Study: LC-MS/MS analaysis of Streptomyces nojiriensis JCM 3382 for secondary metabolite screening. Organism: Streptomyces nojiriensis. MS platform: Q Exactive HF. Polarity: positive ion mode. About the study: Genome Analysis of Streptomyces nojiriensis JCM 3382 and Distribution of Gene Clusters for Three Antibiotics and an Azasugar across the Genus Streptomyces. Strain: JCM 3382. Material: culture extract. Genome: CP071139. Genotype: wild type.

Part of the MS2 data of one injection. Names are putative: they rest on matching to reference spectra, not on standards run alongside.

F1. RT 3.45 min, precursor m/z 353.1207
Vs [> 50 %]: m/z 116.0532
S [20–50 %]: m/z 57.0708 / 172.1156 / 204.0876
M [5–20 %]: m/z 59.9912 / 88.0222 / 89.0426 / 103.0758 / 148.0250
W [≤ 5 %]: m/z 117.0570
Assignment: No annotation.

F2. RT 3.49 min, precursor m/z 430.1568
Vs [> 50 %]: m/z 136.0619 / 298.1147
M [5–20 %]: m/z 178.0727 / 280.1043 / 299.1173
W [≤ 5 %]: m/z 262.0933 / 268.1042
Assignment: Likely formula C16H23N5O9 ([M+H]+, ion C16H24N5O9+). Estimated probability 0.96.
Candidates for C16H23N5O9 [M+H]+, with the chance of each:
- 0.10 OCC1OC(Nc2ncnc3c2ncn3C2OC(CO)C(O)C2O)C(O)C(O)C1O (in silico)
- 0.07 N=C1N=CN=C2N(C3OC(CO)C(O)C3O)C=NC12C1OC(CO)C(O)C(O)C1O
- 0.03 O=C(CNc1ncnc2c1ncn2C1OC(CO)C(O)C1O)C(O)C(O)C(O)CO (in silico)
- 0.80 not listed
Peak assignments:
- 178.0727 = C7H8N5O+
- 262.0933 = C10H16NO7+

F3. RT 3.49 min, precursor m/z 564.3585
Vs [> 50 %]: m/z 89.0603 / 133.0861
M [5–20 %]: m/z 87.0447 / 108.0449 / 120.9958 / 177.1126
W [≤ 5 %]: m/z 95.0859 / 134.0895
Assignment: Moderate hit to dodecaethylene glycol, OCCOCCOCCOCCOCCOCCOCCOCCOCCOCCOCCOCCO; C24H50O13 as [M+NH4]+. The formula is firmer than the structure.
Peak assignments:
- 87.0447 = C4H7O2+
- 89.0603 = C4H9O2+
- 133.0861 = C6H13O3+
- 177.1126 = C8H17O4+

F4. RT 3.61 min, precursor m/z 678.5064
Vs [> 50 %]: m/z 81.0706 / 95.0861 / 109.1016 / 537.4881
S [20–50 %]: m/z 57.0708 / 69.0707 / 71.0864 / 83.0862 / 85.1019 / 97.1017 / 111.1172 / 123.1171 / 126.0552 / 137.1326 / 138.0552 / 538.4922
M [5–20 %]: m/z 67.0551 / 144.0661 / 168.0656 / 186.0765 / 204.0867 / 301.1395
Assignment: phosphatidylethanolamine; PE 31:0; C36H72NO8P; [M+H]+.
Peak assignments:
- 57.0708 = C4H9+
- 67.0551 = C5H7+
- 69.0707 = C5H9+
- 71.0864 = C5H11+
- 81.0706 = C6H9+
- 83.0862 = C6H11+
- 85.1019 = C6H13+
- 95.0861 = C7H11+
- 97.1017 = C7H13+
- 109.1016 = C8H13+
- 111.1172 = C8H15+
- 123.1171 = C9H15+
- 126.0552 = C6H8NO2+
- 137.1326 = C10H17+
- 138.0552 = C7H8NO2+
- 144.0661 = C6H10NO3+
- 168.0656 = C8H10NO3+
- 186.0765 = C8H12NO4+
- 204.0867 = C8H14NO5+
- 537.4881 = C34H65O4+

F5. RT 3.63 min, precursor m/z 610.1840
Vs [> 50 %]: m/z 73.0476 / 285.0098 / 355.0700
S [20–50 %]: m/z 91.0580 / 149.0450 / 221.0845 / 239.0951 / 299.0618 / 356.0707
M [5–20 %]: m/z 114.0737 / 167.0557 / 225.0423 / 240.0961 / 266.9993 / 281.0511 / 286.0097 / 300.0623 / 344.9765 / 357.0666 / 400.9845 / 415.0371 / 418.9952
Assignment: Not annotated.

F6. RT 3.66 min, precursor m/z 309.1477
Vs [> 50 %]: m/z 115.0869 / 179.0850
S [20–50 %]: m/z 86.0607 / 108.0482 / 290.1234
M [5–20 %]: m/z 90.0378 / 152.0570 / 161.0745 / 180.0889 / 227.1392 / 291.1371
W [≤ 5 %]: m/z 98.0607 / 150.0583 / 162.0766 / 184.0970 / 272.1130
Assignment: Likely formula C12H24N2O5S ([M+H]+, ion C12H25N2O5S+). Likely class: Carboxylic acids and derivatives. Estimated probability 0.96.
Peak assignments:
- 86.0607 = C4H8NO+
- 90.0378 = C3H8NS+
- 98.0607 = C5H8NO+
- 108.0482 = C3H10NOS+
- 115.0869 = C5H11N2O+
- 150.0583 = C5H12NO2S+
- 161.0745 = C6H13N2OS+
- 162.0766 = C6H12NO4+
- 179.0850 = C6H15N2O2S+
- 184.0970 = C9H14NO3+
- 227.1392 = C11H19N2O3+ loss of CH6O2S

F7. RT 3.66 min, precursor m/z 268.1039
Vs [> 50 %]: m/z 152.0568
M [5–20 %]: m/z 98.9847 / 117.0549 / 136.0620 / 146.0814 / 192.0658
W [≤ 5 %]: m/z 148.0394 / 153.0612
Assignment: Composition C10H14N5O4+; not identified further. Likely class: Purine nucleosides. Estimated probability 1.00.
Peak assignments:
- 117.0549 = C5H9O3+
- 136.0620 = C5H6N5+
- 146.0814 = C6H12NO3+
- 148.0394 = C8H6NO2+
- 152.0568 = C5H6N5O+

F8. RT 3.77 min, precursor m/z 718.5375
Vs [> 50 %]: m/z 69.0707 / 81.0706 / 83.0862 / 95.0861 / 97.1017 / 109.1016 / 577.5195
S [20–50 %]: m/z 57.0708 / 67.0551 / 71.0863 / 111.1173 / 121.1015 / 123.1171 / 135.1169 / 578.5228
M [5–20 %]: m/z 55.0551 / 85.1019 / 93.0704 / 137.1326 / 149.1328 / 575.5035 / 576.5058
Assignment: [M+H]+ of PE 34:1, C39H76NO8P (rule-based lipid annotation). Only the total of carbons and double bonds is known.
Peak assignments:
- 55.0551 = C4H7+
- 57.0708 = C4H9+
- 67.0551 = C5H7+
- 69.0707 = C5H9+
- 71.0863 = C5H11+
- 81.0706 = C6H9+
- 83.0862 = C6H11+
- 85.1019 = C6H13+
- 93.0704 = C7H9+
- 95.0861 = C7H11+
- 97.1017 = C7H13+
- 109.1016 = C8H13+
- 111.1173 = C8H15+
- 121.1015 = C9H13+
- 123.1171 = C9H15+
- 135.1169 = C10H15+
- 137.1326 = C10H17+
- 149.1328 = C11H17+
- 577.5195 = C37H69O4+

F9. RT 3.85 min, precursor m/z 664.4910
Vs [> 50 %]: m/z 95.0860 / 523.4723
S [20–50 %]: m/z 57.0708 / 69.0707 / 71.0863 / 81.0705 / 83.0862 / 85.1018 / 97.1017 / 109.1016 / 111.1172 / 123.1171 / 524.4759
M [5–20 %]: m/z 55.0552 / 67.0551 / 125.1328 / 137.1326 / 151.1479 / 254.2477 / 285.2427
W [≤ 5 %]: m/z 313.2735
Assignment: Lipid: PE 30:0 (C35H70NO8P, [M+H]+).
Peak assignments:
- 55.0552 = C4H7+
- 57.0708 = C4H9+
- 67.0551 = C5H7+
- 69.0707 = C5H9+
- 71.0863 = C5H11+
- 81.0705 = C6H9+
- 83.0862 = C6H11+
- 85.1018 = C6H13+
- 95.0860 = C7H11+
- 97.1017 = C7H13+
- 109.1016 = C8H13+
- 111.1172 = C8H15+
- 123.1171 = C9H15+
- 125.1328 = C9H17+
- 137.1326 = C10H17+
- 151.1479 = C11H19+
- 254.2477 = C16H32NO+
- 285.2427 = C17H33O3+

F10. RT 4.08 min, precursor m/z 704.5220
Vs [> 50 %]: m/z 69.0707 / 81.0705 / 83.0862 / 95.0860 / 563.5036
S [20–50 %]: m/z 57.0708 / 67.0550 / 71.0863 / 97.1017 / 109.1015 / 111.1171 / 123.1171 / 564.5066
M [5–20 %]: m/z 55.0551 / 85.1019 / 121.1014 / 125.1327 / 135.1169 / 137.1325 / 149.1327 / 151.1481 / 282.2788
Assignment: Lipid: PE 33:1 (C38H74NO8P, [M+H]+). Sum composition; the individual chains are not resolved.
Peak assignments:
- 55.0551 = C4H7+
- 57.0708 = C4H9+
- 67.0550 = C5H7+
- 69.0707 = C5H9+
- 71.0863 = C5H11+
- 81.0705 = C6H9+
- 83.0862 = C6H11+
- 85.1019 = C6H13+
- 95.0860 = C7H11+
- 97.1017 = C7H13+
- 109.1015 = C8H13+
- 111.1171 = C8H15+
- 121.1014 = C9H13+
- 123.1171 = C9H15+
- 125.1327 = C9H17+
- 135.1169 = C10H15+
- 137.1325 = C10H17+
- 149.1327 = C11H17+
- 151.1481 = C11H19+

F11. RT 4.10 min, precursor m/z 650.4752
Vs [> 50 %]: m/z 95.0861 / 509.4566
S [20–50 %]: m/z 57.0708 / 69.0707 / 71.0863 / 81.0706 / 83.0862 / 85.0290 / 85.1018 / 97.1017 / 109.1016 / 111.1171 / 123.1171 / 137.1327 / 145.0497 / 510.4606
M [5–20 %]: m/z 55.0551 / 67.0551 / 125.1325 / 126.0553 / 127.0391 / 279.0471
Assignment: [M+H]+ of PE 29:0, C34H68NO8P (rule-based lipid annotation). Only the total of carbons and double bonds is known.
Peak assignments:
- 55.0551 = C4H7+
- 57.0708 = C4H9+
- 67.0551 = C5H7+
- 69.0707 = C5H9+
- 71.0863 = C5H11+
- 81.0706 = C6H9+
- 83.0862 = C6H11+
- 85.0290 = C4H5O2+
- 85.1018 = C6H13+
- 95.0861 = C7H11+
- 97.1017 = C7H13+
- 109.1016 = C8H13+
- 111.1171 = C8H15+
- 123.1171 = C9H15+
- 125.1325 = C9H17+
- 126.0553 = C6H8NO2+
- 127.0391 = C6H7O3+
- 137.1327 = C10H17+
- 145.0497 = C6H9O4+

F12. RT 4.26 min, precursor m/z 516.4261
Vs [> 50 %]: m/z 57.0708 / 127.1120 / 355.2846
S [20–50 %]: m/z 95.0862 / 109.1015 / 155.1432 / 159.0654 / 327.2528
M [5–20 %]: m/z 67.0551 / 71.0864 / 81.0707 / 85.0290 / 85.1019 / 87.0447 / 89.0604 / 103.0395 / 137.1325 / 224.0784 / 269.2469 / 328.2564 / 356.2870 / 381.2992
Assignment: Likely formula C29H54O6 ([M+NH4]+, ion C29H58NO6+). Likely class: Glycerolipids. Estimated probability 0.94.
Peak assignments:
- 57.0708 = C4H9+
- 67.0551 = C5H7+
- 71.0864 = C5H11+
- 81.0707 = C6H9+
- 85.0290 = C4H5O2+
- 85.1019 = C6H13+
- 87.0447 = C4H7O2+
- 95.0862 = C7H11+
- 103.0395 = C4H7O3+
- 109.1015 = C8H13+
- 127.1120 = C8H15O+
- 137.1325 = C10H17+
- 155.1432 = C10H19O+
- 159.0654 = C7H11O4+
- 355.2846 = C21H39O4+

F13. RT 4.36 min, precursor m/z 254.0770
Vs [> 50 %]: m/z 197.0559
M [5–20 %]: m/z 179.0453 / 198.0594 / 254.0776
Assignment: Likely formula C10H11N3O5 ([M+H]+, ion C10H12N3O5+). Estimated probability 0.88.
Candidates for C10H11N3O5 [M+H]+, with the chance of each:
- 0.15 O=C(O)CNC(=O)c1c(O)nc2n(c1=O)CCC2 (in silico)
- 0.03 O=C(O)CNC(=O)c1c(O)c2c([nH]c1=O)CNC2
- 0.82 not listed
Peak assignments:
- 179.0453 = C8H7N2O3+ loss of C2H5NO2
- 197.0559 = C8H9N2O4+ loss of C2H3NO
- 254.0776 = precursor

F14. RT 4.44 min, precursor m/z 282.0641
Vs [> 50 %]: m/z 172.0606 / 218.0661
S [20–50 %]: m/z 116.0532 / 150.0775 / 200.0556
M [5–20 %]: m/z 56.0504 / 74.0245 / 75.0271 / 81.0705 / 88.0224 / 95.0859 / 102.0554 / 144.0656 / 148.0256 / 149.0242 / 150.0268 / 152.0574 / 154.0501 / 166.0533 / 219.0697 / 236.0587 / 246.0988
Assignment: Likely formula C9H15NO7S ([M+H]+, ion C9H16NO7S+). Likely class: Carboxylic acids and derivatives. Estimated probability 0.93.
Candidates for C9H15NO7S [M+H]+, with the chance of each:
- 0.07 C[S+]([O-])CCC(NC(=O)C(O)CC(=O)O)C(=O)O (in silico)
- 0.03 CS(=O)CCC(NC(=O)CC(O)C(=O)O)C(=O)O (in silico)
- 0.90 not listed
Peak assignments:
- 56.0504 = C3H6N+
- 74.0245 = C2H4NO2+
- 75.0271 = C3H7S+
- 81.0705 = C6H9+
- 88.0224 = C3H6NS+
- 95.0859 = C7H11+
- 102.0554 = C4H8NO2+
- 116.0532 = C5H10NS+
- 144.0656 = C6H10NO3+
- 149.0242 = C8H5O3+
- 150.0775 = C5H12NO4+
- 154.0501 = C7H8NO3+
- 166.0533 = C5H12NO3S+
- 172.0606 = C7H10NO4+
- 200.0556 = C8H10NO5+ loss of CH6O2S
- 218.0661 = C8H12NO6+ loss of CH4OS
- 236.0587 = C8H14NO5S+ loss of CH2O2

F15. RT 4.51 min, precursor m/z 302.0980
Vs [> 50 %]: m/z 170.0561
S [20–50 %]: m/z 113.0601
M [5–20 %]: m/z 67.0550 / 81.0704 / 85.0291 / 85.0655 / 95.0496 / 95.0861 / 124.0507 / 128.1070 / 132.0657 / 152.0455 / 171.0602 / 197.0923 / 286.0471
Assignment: Likely formula C11H15N3O7 ([M+H]+, ion C11H16N3O7+). Likely class: Pyrimidine nucleosides. Estimated probability 0.99.
Candidates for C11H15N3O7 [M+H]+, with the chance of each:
- 0.10 Nc1nc(=O)n(C2OC(CO)C(O)C2O)cc1CC(=O)O
- 0.05 O=C(O)CNc1ccn(C2OC(CO)C(O)C2O)c(=O)n1 (in silico)
- 0.85 not listed
Peak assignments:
- 67.0550 = C5H7+
- 81.0704 = C6H9+
- 85.0291 = C4H5O2+
- 85.0655 = C5H9O+
- 95.0496 = C6H7O+
- 95.0861 = C7H11+
- 113.0601 = C6H9O2+
- 124.0507 = C5H6N3O+
- 128.1070 = C7H14NO+
- 132.0657 = C5H10NO3+
- 152.0455 = C6H6N3O2+
- 170.0561 = C6H8N3O3+
- 197.0923 = C9H13N2O3+

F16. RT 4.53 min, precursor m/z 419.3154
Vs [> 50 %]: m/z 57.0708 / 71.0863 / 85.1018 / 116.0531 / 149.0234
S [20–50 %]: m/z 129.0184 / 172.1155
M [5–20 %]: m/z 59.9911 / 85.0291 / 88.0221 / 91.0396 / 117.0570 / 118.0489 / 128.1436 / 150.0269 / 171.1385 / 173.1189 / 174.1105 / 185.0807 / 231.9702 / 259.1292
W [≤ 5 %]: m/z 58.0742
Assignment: Likely formula C26H42O4 ([M+H]+, ion C26H43O4+). Likely class: Benzene and substituted derivatives. Estimated probability 0.98.
Candidates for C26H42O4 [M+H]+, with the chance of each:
- 0.26 Maxacalcitol, C=C1C(=CC=C2CCCC3(C)C2CCC3C(C)OCCC(C)(C)O)CC(O)CC1O
- 0.06 Diisononyl phthalate, CC(C)CCCCCCOC(=O)c1ccccc1C(=O)OCCCCCCC(C)C
- 0.05 Octyl decyl phthalate, CCCCCCCCCCOC(=O)c1ccccc1C(=O)OCCCCCCCC
- 0.04 bis(4,5-dimethylheptyl) benzene-1,2-dicarboxylate, CCC(C)C(C)CCCOC(=O)c1ccccc1C(=O)OCCCC(C)C(C)CC
- 0.03 bis(4,6-dimethylheptyl) benzene-1,2-dicarboxylate, CC(C)CC(C)CCCOC(=O)c1ccccc1C(=O)OCCCC(C)CC(C)C
- 0.56 not listed
Peak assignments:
- 57.0708 = C4H9+
- 71.0863 = C5H11+
- 85.0291 = C4H5O2+
- 85.1018 = C6H13+
- 91.0396 = C3H7O3+
- 129.0184 = C5H5O4+
- 149.0234 = C8H5O3+
- 171.1385 = C10H19O2+
- 185.0807 = C9H13O4+

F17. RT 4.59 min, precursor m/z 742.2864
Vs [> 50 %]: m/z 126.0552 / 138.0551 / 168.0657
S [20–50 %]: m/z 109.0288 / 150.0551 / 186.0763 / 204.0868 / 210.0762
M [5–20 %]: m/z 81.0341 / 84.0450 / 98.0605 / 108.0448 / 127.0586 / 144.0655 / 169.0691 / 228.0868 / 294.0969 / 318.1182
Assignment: Composition C29H48N3O19+; not identified further. Likely class: Organooxygen compounds. Estimated probability 0.97.
Peak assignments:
- 81.0341 = C5H5O+
- 84.0450 = C4H6NO+
- 98.0605 = C5H8NO+
- 108.0448 = C6H6NO+
- 109.0288 = C6H5O2+
- 126.0552 = C6H8NO2+
- 138.0551 = C7H8NO2+
- 144.0655 = C6H10NO3+
- 150.0551 = C8H8NO2+
- 168.0657 = C8H10NO3+
- 186.0763 = C8H12NO4+
- 204.0868 = C8H14NO5+
- 210.0762 = C10H12NO4+
- 228.0868 = C10H14NO5+

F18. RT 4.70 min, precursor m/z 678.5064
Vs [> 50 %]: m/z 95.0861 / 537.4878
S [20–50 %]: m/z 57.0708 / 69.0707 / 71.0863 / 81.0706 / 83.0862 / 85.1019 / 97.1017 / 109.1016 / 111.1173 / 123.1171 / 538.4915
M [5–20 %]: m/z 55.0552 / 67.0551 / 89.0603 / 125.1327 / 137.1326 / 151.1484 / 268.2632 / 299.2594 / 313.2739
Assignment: PE 31:0, C36H72NO8P, [M+H]+; phosphatidylethanolamine by its class-specific fragments.
Peak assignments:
- 55.0552 = C4H7+
- 57.0708 = C4H9+
- 67.0551 = C5H7+
- 69.0707 = C5H9+
- 71.0863 = C5H11+
- 81.0706 = C6H9+
- 83.0862 = C6H11+
- 85.1019 = C6H13+
- 95.0861 = C7H11+
- 97.1017 = C7H13+
- 109.1016 = C8H13+
- 111.1173 = C8H15+
- 123.1171 = C9H15+
- 125.1327 = C9H17+
- 137.1326 = C10H17+
- 151.1484 = C11H19+
- 299.2594 = C18H35O3+
- 313.2739 = C19H37O3+

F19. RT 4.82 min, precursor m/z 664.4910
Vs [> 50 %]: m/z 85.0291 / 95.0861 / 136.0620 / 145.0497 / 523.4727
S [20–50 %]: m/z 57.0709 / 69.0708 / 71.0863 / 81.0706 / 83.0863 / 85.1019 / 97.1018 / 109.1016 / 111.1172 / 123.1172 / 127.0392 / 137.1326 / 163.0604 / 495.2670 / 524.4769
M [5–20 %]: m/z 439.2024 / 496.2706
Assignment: Level 3: PE 30:0 | C35H70NO8P | [M+H]+.
Peak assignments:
- 57.0709 = C4H9+
- 69.0708 = C5H9+
- 71.0863 = C5H11+
- 81.0706 = C6H9+
- 83.0863 = C6H11+
- 85.0291 = C4H5O2+
- 85.1019 = C6H13+
- 95.0861 = C7H11+
- 97.1018 = C7H13+
- 109.1016 = C8H13+
- 111.1172 = C8H15+
- 123.1172 = C9H15+
- 127.0392 = C6H7O3+
- 137.1326 = C10H17+
- 145.0497 = C6H9O4+
- 163.0604 = C6H11O5+
- 523.4727 = C33H63O4+

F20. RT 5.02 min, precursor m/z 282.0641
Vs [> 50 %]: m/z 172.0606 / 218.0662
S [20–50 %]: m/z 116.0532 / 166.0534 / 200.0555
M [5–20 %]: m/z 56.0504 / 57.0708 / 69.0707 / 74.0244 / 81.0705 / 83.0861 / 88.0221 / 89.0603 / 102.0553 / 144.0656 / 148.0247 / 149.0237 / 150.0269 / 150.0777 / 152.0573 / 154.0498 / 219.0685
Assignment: Likely formula C9H15NO7S ([M+H]+, ion C9H16NO7S+). Likely class: Carboxylic acids and derivatives. Estimated probability 0.93.
Candidates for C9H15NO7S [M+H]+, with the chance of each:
- 0.07 C[S+]([O-])CCC(NC(=O)C(O)CC(=O)O)C(=O)O (in silico)
- 0.03 CS(=O)CCC(NC(=O)CC(O)C(=O)O)C(=O)O (in silico)
- 0.90 not listed
Peak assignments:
- 56.0504 = C3H6N+
- 57.0708 = C4H9+
- 69.0707 = C5H9+
- 74.0244 = C2H4NO2+
- 81.0705 = C6H9+
- 83.0861 = C6H11+
- 88.0221 = C3H6NS+
- 89.0603 = C4H9O2+
- 102.0553 = C4H8NO2+
- 116.0532 = C5H10NS+
- 144.0656 = C6H10NO3+
- 148.0247 = C4H6NO5+
- 149.0237 = C8H5O3+
- 154.0498 = C7H8NO3+
- 166.0534 = C5H12NO3S+
- 172.0606 = C7H10NO4+
- 200.0555 = C8H10NO5+ loss of CH6O2S
- 218.0662 = C8H12NO6+ loss of CH4OS

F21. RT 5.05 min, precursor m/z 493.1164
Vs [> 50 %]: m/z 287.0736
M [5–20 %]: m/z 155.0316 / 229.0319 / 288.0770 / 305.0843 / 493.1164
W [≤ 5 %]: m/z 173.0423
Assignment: No confident match or formula.

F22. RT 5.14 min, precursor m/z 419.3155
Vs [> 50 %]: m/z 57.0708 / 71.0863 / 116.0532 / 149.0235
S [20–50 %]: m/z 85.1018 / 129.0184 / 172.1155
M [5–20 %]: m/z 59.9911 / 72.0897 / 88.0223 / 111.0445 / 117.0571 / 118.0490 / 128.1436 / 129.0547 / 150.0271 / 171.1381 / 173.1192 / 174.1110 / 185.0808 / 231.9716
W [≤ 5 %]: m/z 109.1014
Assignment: Likely formula C26H42O4 ([M+H]+, ion C26H43O4+). Likely class: Benzene and substituted derivatives. Estimated probability 0.96.
Candidates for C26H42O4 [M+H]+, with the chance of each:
- 0.35 Maxacalcitol, C=C1C(=CC=C2CCCC3(C)C2CCC3C(C)OCCC(C)(C)O)CC(O)CC1O
- 0.06 Diisononyl phthalate, CC(C)CCCCCCOC(=O)c1ccccc1C(=O)OCCCCCCC(C)C
- 0.05 bis(4,5-dimethylheptyl) benzene-1,2-dicarboxylate, CCC(C)C(C)CCCOC(=O)c1ccccc1C(=O)OCCCC(C)C(C)CC
- 0.05 bis(4,5,5-trimethylhexyl) benzene-1,2-dicarboxylate, CC(CCCOC(=O)c1ccccc1C(=O)OCCCC(C)C(C)(C)C)C(C)(C)C
- 0.05 bis(4,6-dimethylheptyl) benzene-1,2-dicarboxylate, CC(C)CC(C)CCCOC(=O)c1ccccc1C(=O)OCCCC(C)CC(C)C
- 0.44 not listed
Peak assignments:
- 57.0708 = C4H9+
- 71.0863 = C5H11+
- 85.1018 = C6H13+
- 109.1014 = C8H13+
- 111.0445 = C6H7O2+
- 129.0184 = C5H5O4+
- 129.0547 = C6H9O3+
- 149.0235 = C8H5O3+
- 171.1381 = C10H19O2+
- 185.0808 = C9H13O4+

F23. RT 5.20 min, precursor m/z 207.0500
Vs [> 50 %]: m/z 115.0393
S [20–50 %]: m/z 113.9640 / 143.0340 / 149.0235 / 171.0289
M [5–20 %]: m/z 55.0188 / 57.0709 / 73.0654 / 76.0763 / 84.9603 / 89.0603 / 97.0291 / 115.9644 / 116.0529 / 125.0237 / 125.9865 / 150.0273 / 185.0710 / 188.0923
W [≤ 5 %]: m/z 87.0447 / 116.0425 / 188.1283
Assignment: Likely formula C7H10O7 ([M+H]+, ion C7H11O7+). Estimated probability 0.99.
Candidates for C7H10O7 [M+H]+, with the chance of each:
- 0.06 Homocitric acid, O=C(O)CCC(O)(CC(=O)O)C(=O)O
- 0.04 Homoisocitric acid, O=C(O)CCC(C(=O)O)C(O)C(=O)O
- 0.90 not listed
Peak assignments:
- 55.0188 = C3H3O+
- 57.0709 = C4H9+
- 73.0654 = C4H9O+
- 87.0447 = C4H7O2+
- 89.0603 = C4H9O2+
- 97.0291 = C5H5O2+
- 115.0393 = C5H7O3+ loss of C2H4O4
- 125.0237 = C6H5O3+ loss of CH6O4
- 143.0340 = C6H7O4+ loss of CH2O2 + H2O
- 171.0289 = C7H7O5+ loss of 2 H2O

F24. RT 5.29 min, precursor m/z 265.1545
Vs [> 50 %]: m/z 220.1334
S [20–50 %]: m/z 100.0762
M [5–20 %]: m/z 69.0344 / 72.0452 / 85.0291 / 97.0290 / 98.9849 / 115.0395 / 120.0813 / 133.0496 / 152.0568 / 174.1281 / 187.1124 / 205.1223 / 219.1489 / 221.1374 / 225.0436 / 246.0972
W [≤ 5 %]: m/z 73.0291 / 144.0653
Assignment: Likely formula C14H20N2O3 ([M+H]+, ion C14H21N2O3+). Estimated probability 0.93.
Peak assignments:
- 69.0344 = C4H5O+
- 72.0452 = C3H6NO+
- 73.0291 = C3H5O2+
- 85.0291 = C4H5O2+
- 97.0290 = C5H5O2+
- 100.0762 = C5H10NO+
- 115.0395 = C5H7O3+
- 120.0813 = C8H10N+
- 144.0653 = C6H10NO3+
- 174.1281 = C12H16N+ loss of C2H5NO3
- 187.1124 = C13H15O+ loss of CH6N2O2
- 205.1223 = C13H17O2+ loss of CH4N2O
- 220.1334 = C13H18NO2+ loss of CH3NO

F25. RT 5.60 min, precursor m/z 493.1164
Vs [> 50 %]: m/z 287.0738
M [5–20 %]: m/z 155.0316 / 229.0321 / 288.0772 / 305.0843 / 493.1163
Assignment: Unknown.
